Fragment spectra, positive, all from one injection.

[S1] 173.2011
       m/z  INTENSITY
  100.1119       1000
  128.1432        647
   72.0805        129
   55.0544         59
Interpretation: C10H25N2+; most likely C10H24N2 as [M+H]+. No structure assigned. (p = 0.98). tR 585 s.
Annotated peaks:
- 55.0544 = C4H7+
- 72.0805 = C4H10N+
- 100.1119 = C6H14N+
- 128.1432 = C8H18N+

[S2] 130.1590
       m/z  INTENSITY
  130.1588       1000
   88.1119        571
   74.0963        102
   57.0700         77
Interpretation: The ion is C8H20N+. Possibly formed in the source. (p = 1.00). tR 587 s.
Annotated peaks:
- 57.0700 = C4H9+
- 74.0963 = C4H12N+
- 88.1119 = C5H14N+
- 130.1588 = C8H20N+ precursor

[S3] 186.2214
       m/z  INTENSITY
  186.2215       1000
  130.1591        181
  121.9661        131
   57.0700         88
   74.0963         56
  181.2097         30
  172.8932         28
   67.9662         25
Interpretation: The ion is C12H28N+. (p = 1.00). tR 590 s.
Annotated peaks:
- 57.0700 = C4H9+
- 74.0963 = C4H12N+
- 130.1591 = C8H20N+
- 186.2215 = C12H28N+ precursor

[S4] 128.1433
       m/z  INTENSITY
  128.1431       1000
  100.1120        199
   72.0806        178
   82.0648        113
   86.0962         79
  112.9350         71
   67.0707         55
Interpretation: The ion is C8H18N+. (p = 0.99). tR 593 s.
Annotated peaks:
- 72.0806 = C4H10N+
- 86.0962 = C5H12N+
- 100.1120 = C6H14N+
- 128.1431 = C8H18N+ precursor

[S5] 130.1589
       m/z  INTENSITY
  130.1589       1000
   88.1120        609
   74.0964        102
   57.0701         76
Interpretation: The ion is C8H20N+. Possibly formed in the source. (p = 1.00). tR 593 s.
Annotated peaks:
- 57.0701 = C4H9+
- 74.0964 = C4H12N+
- 88.1120 = C5H14N+
- 130.1589 = C8H20N+ precursor

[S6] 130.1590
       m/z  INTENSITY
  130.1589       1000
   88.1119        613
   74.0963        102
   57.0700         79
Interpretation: The ion is C8H20N+. Possibly formed in the source. (p = 1.00). tR 590 s.
Annotated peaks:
- 57.0700 = C4H9+
- 74.0963 = C4H12N+
- 88.1119 = C5H14N+
- 130.1589 = C8H20N+ precursor

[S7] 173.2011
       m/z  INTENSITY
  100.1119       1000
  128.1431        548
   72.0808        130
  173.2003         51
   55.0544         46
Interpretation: C10H25N2+; most likely C10H24N2 as [M+H]+. No structure assigned. Class: Organonitrogen compounds. (p = 0.98). tR 588 s.
Annotated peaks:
- 55.0544 = C4H7+
- 72.0808 = C4H10N+
- 100.1119 = C6H14N+
- 128.1431 = C8H18N+
- 173.2003 = C10H25N2+ precursor

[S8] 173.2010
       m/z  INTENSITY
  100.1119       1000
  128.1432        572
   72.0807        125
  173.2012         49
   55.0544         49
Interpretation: C10H25N2+; most likely C10H24N2 as [M+H]+. No structure assigned. (p = 0.98). tR 594 s.
Annotated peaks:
- 55.0544 = C4H7+
- 72.0807 = C4H10N+
- 100.1119 = C6H14N+
- 128.1432 = C8H18N+
- 173.2012 = C10H25N2+ precursor

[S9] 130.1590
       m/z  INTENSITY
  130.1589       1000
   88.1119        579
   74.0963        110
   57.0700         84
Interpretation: The ion is C8H20N+. (p = 1.00). tR 600 s.
Annotated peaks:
- 57.0700 = C4H9+
- 74.0963 = C4H12N+
- 88.1119 = C5H14N+
- 130.1589 = C8H20N+ precursor

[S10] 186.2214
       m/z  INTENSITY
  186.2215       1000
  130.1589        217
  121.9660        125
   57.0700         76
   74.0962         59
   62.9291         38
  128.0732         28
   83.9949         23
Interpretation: The ion is C12H28N+. (p = 1.00). tR 594 s.
Annotated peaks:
- 57.0700 = C4H9+
- 74.0962 = C4H12N+
- 130.1589 = C8H20N+
- 186.2215 = C12H28N+ precursor

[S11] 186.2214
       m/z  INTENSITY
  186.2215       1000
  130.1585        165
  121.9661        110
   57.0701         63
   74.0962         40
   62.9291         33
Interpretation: The ion is C12H28N+. (p = 1.00). tR 587 s.
Annotated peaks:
- 57.0701 = C4H9+
- 74.0962 = C4H12N+
- 130.1585 = C8H20N+
- 186.2215 = C12H28N+ precursor

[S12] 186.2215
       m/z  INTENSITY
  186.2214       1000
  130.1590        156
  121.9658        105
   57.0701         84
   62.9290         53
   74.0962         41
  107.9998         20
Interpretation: The ion is C12H28N+. (p = 1.00). tR 584 s.
Annotated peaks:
- 57.0701 = C4H9+
- 74.0962 = C4H12N+
- 130.1590 = C8H20N+
- 186.2214 = C12H28N+ precursor

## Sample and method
Species: Mus musculus
MS platform: Q Exactive
Strain: C57BL/6J
Method: Q Exactive
Material: feces
Study: Hyperglycemic Gut Antibiotic Resilience
Accession: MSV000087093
